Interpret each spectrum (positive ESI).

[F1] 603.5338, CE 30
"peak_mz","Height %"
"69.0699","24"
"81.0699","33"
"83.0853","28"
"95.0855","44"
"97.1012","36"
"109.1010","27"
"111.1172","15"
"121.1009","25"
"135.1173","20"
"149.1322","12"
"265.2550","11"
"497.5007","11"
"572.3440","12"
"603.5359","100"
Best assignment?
Composition C39H71O4+; not identified further. Observed at 21.3 min.
Annotated peaks: m/z 603.5359 precursor; m/z 149.1322 C11H17+; m/z 135.1173 C10H15+; m/z 121.1009 C9H13+; m/z 111.1172 C8H15+; m/z 109.1010 C8H13+; m/z 97.1012 C7H13+; m/z 95.0855 C7H11+; m/z 83.0853 C6H11+; m/z 81.0699 C6H9+; m/z 69.0699 C5H9+

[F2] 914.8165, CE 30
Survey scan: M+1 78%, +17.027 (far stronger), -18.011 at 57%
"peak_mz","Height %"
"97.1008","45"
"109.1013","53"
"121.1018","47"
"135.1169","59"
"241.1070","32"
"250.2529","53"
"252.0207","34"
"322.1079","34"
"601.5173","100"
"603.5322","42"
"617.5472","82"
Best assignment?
Composition C58H108NO6+; not identified further. Observed at 21.3 min.
Annotated peaks: m/z 603.5322 C39H71O4+; m/z 601.5173 C39H69O4+; m/z 250.2529 C17H32N+; m/z 241.1070 C12H17O5+; m/z 135.1169 C10H15+; m/z 121.1018 C9H13+; m/z 109.1013 C8H13+; m/z 97.1008 C7H13+

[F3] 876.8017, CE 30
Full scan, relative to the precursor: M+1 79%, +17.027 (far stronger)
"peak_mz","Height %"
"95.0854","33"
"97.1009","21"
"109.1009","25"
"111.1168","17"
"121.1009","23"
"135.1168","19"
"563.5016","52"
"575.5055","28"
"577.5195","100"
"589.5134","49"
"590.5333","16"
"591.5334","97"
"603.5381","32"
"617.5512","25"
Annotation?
[M+NH4]+ of TG 52:2, C55H102O6 (rule-based lipid annotation). Observed at 21.4 min.
Annotated peaks: m/z 591.5334 C38H71O4+; m/z 590.5333 C34H72NO6+; m/z 577.5195 C37H69O4+; m/z 563.5016 C36H67O4+; m/z 135.1168 C10H15+; m/z 121.1009 C9H13+; m/z 111.1168 C8H15+; m/z 109.1009 C8H13+; m/z 97.1009 C7H13+; m/z 95.0854 C7H11+

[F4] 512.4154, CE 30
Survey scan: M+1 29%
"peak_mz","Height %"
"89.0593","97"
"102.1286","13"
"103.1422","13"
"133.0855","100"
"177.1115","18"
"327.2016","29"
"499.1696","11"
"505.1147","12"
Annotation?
C26H58NO8+; most likely C26H54O8 as [M+NH4]+. No structure assigned. Observed at 21.3 min.
Annotated peaks: m/z 327.2016 C14H31O8+; m/z 177.1115 C8H17O4+; m/z 133.0855 C6H13O3+; m/z 89.0593 C4H9O2+
Structure candidates for C26H54O8 [M+NH4]+, most likely first: Dodecylheptaglycol, CCCCCCCCCCCCOCCOCCOCCOCCOCCOCCOCCO (30%); CCCCCCCCCCC(C)OCCOCCOCCOCCOCCOCCOCCO (in silico) (5%); not listed (65%)

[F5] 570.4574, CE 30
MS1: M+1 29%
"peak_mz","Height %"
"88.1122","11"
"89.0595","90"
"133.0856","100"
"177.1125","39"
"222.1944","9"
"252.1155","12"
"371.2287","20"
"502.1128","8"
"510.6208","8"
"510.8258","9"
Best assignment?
C29H64NO9+; most likely C29H60O9 as [M+NH4]+. No structure assigned. Class: Organooxygen compounds. Observed at 21.3 min.
Annotated peaks: m/z 177.1125 C8H17O4+; m/z 133.0856 C6H13O3+; m/z 89.0595 C4H9O2+
Structure candidates for C29H60O9 [M+NH4]+, most likely first: CCCCCCCCCCCC(C)OCCOCCOCCOCCOCCOCCOCCOCCO (26%); CCCCCCCCCCCCCOCCOCCOCCOCCOCCOCCOCCOCCO (14%); CCCCCCCCCCC(CC)OCCOCCOCCOCCOCCOCCOCCOCCO (in silico) (4%); CCCCCCC(CCCCCC)OCCOCCOCCOCCOCCOCCOCCOCCO (in silico) (3%); not listed (53%)

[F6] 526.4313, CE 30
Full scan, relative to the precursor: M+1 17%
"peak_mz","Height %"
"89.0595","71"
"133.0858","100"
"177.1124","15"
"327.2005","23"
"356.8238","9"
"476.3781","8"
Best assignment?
C27H60NO8+; most likely C27H56O8 as [M+NH4]+. No structure assigned. Observed at 21.3 min.
Annotated peaks: m/z 327.2005 C14H31O8+
Structure candidates for C27H56O8 [M+NH4]+, most likely first: CCCCCCCCCCCCCOCCOCCOCCOCCOCCOCCOCCO (19%); CCCCCCCCCCCC(C)OCCOCCOCCOCCOCCOCCOCCO (in silico) (10%); not listed (71%)

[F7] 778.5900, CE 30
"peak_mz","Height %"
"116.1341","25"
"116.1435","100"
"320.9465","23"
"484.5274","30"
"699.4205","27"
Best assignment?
Unassigned. Observed at 21.3 min.

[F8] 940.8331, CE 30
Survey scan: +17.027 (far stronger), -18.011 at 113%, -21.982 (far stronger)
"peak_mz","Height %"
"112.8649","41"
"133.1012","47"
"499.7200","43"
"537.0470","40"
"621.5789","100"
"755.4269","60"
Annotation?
Unassigned. Observed at 21.3 min.

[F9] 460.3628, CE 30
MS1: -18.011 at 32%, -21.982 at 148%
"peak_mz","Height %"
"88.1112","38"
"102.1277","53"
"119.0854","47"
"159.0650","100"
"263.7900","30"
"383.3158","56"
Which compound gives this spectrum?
Composition C25H50NO6+; not identified further. Observed at 21.3 min.
Annotated peaks: m/z 383.3158 C23H43O4+ (C2H7NO2 lost); m/z 159.0650 C7H11O4+; m/z 119.0854 C9H11+

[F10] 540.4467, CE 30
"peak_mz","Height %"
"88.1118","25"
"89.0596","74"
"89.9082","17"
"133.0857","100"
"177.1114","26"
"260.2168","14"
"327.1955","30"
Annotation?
Composition C28H62NO8+; not identified further. Observed at 21.3 min.

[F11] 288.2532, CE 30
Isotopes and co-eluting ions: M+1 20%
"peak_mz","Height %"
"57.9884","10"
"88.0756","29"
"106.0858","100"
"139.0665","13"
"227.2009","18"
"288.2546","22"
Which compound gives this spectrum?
Lauryl diethanolamide, CCCCCCCCCCCC(=O)N(CCO)CCO or a close isomer (C16H33NO3, [M+H]+). Observed at 21.3 min.
Annotated peaks: m/z 288.2546 precursor; m/z 227.2009 C14H27O2+ (C2H7NO lost); m/z 106.0858 C4H12NO2+; m/z 88.0756 C4H10NO+
Structure candidates for C16H33NO3 [M+H]+, most likely first: Lauryl diethanolamide, CCCCCCCCCCCC(=O)N(CCO)CCO (16%); not listed (84%)

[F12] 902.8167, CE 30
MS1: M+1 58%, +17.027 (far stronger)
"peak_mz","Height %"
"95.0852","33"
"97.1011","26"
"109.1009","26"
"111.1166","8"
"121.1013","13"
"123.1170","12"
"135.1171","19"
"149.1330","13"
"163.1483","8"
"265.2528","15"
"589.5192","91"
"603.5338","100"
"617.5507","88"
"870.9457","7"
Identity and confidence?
Level 3: TG 54:3 | C57H104O6 | [M+NH4]+. Observed at 21.4 min.
Annotated peaks: m/z 617.5507 C40H73O4+; m/z 603.5338 C39H71O4+; m/z 589.5192 C38H69O4+; m/z 265.2528 C18H33O+; m/z 163.1483 C12H19+; m/z 149.1330 C11H17+; m/z 135.1171 C10H15+; m/z 123.1170 C9H15+; m/z 121.1013 C9H13+; m/z 111.1166 C8H15+; m/z 109.1009 C8H13+; m/z 97.1011 C7H13+; m/z 95.0852 C7H11+

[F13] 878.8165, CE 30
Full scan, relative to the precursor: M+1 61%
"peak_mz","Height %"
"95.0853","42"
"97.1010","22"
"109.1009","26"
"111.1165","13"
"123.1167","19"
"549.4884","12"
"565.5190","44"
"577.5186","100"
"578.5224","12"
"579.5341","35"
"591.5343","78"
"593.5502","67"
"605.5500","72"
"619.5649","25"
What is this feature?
Level 3: TG 52:1 | C55H104O6 | [M+NH4]+. Observed at 21.4 min.
Annotated peaks: m/z 619.5649 C40H75O4+; m/z 605.5500 C39H73O4+; m/z 593.5502 C38H73O4+; m/z 591.5343 C38H71O4+; m/z 579.5341 C37H71O4+; m/z 577.5186 C37H69O4+; m/z 565.5190 C36H69O4+; m/z 549.4884 C35H65O4+; m/z 123.1167 C9H15+; m/z 111.1165 C8H15+; m/z 109.1009 C8H13+; m/z 97.1010 C7H13+; m/z 95.0853 C7H11+

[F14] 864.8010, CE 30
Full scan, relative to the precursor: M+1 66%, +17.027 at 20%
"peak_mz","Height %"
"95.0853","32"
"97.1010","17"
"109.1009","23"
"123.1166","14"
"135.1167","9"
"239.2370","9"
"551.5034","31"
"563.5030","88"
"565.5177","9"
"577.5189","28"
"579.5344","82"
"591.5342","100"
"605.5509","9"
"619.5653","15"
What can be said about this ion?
Level 3: TG 51:1 | C54H102O6 | [M+NH4]+. Observed at 21.3 min.
Annotated peaks: m/z 619.5653 C40H75O4+; m/z 605.5509 C39H73O4+; m/z 591.5342 C38H71O4+; m/z 579.5344 C37H71O4+; m/z 577.5189 C37H69O4+; m/z 565.5177 C36H69O4+; m/z 563.5030 C36H67O4+; m/z 551.5034 C35H67O4+; m/z 239.2370 C16H31O+; m/z 135.1167 C10H15+; m/z 123.1166 C9H15+; m/z 109.1009 C8H13+; m/z 97.1010 C7H13+; m/z 95.0853 C7H11+

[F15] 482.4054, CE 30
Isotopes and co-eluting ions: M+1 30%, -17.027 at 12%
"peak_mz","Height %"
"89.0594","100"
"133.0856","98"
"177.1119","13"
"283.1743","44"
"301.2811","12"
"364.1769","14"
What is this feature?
C25H56NO7+; most likely C25H52O7 as [M+NH4]+. No structure assigned. Observed at 21.3 min.
Annotated peaks: m/z 283.1743 C12H27O7+
Structure candidates for C25H52O7 [M+NH4]+, most likely first: CCCCCCCCCCCCCOCCOCCOCCOCCOCCOCCO (28%); CCCCCCCCCCCC(C)OCCOCCOCCOCCOCCOCCO (in silico) (6%); not listed (66%)

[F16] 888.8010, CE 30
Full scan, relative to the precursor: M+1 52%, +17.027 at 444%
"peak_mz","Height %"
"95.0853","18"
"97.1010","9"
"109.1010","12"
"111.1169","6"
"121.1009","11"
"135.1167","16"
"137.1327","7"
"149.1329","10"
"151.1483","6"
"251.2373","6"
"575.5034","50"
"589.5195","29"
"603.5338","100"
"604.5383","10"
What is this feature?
triacylglycerol; TG 53:3; C56H102O6; [M+NH4]+. Only the total of carbons and double bonds is known. Observed at 21.3 min.
Annotated peaks: m/z 603.5338 C39H71O4+; m/z 589.5195 C38H69O4+; m/z 575.5034 C37H67O4+; m/z 251.2373 C17H31O+; m/z 151.1483 C11H19+; m/z 149.1329 C11H17+; m/z 137.1327 C10H17+; m/z 135.1167 C10H15+; m/z 121.1009 C9H13+; m/z 111.1169 C8H15+; m/z 109.1010 C8H13+; m/z 97.1010 C7H13+; m/z 95.0853 C7H11+

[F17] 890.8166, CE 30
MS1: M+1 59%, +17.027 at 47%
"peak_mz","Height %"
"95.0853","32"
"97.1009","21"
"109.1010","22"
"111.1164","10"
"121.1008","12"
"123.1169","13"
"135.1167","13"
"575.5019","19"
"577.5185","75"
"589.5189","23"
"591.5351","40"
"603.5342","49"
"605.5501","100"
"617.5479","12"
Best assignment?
triacylglycerol; TG 53:2; C56H104O6; [M+NH4]+. Only the total of carbons and double bonds is known. Observed at 21.4 min.
Annotated peaks: m/z 617.5479 C40H73O4+; m/z 605.5501 C39H73O4+; m/z 603.5342 C39H71O4+; m/z 591.5351 C38H71O4+; m/z 589.5189 C38H69O4+; m/z 577.5185 C37H69O4+; m/z 575.5019 C37H67O4+; m/z 135.1167 C10H15+; m/z 123.1169 C9H15+; m/z 121.1008 C9H13+; m/z 111.1164 C8H15+; m/z 109.1010 C8H13+; m/z 97.1009 C7H13+; m/z 95.0853 C7H11+

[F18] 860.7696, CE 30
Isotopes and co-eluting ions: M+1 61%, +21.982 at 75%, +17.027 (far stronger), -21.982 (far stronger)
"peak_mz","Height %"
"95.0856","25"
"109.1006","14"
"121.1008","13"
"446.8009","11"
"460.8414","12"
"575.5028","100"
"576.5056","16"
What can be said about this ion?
[M+NH4]+ of TG 51:3, C54H98O6 (rule-based lipid annotation). Observed at 21.3 min.
Annotated peaks: m/z 575.5028 C37H67O4+; m/z 121.1008 C9H13+; m/z 109.1006 C8H13+; m/z 95.0856 C7H11+

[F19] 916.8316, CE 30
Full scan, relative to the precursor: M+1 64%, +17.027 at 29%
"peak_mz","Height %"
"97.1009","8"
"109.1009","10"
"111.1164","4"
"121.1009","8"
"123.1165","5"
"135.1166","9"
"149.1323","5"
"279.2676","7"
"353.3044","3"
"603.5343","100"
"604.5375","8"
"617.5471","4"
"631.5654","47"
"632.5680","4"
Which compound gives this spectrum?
triacylglycerol; TG 55:3; C58H106O6; [M+NH4]+. Observed at 21.4 min.
Annotated peaks: m/z 631.5654 C41H75O4+; m/z 603.5343 C39H71O4+; m/z 279.2676 C19H35O+; m/z 149.1323 C11H17+; m/z 135.1166 C10H15+; m/z 123.1165 C9H15+; m/z 121.1009 C9H13+; m/z 109.1009 C8H13+; m/z 97.1009 C7H13+

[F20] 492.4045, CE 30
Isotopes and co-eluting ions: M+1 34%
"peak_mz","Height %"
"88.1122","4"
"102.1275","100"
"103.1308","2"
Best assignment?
Tentative composition C30H54NO4+. Observed at 21.4 min.
Annotated peaks: m/z 102.1275 C6H16N+; m/z 88.1122 C5H14N+

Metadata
Species: Caenorhabditis elegans
Mass spectrometer: Thermo Orbitrap ID-X Tribrid
Material: whole worms (day 1 adults)
Medium: NGM plates with OP50, 51 mM NaCl
Time: day 1 adult
Genotype: wild type
Method: positive mode lipidomics, C18
Sample metadata: sample source: C.Elegans tissue
Title: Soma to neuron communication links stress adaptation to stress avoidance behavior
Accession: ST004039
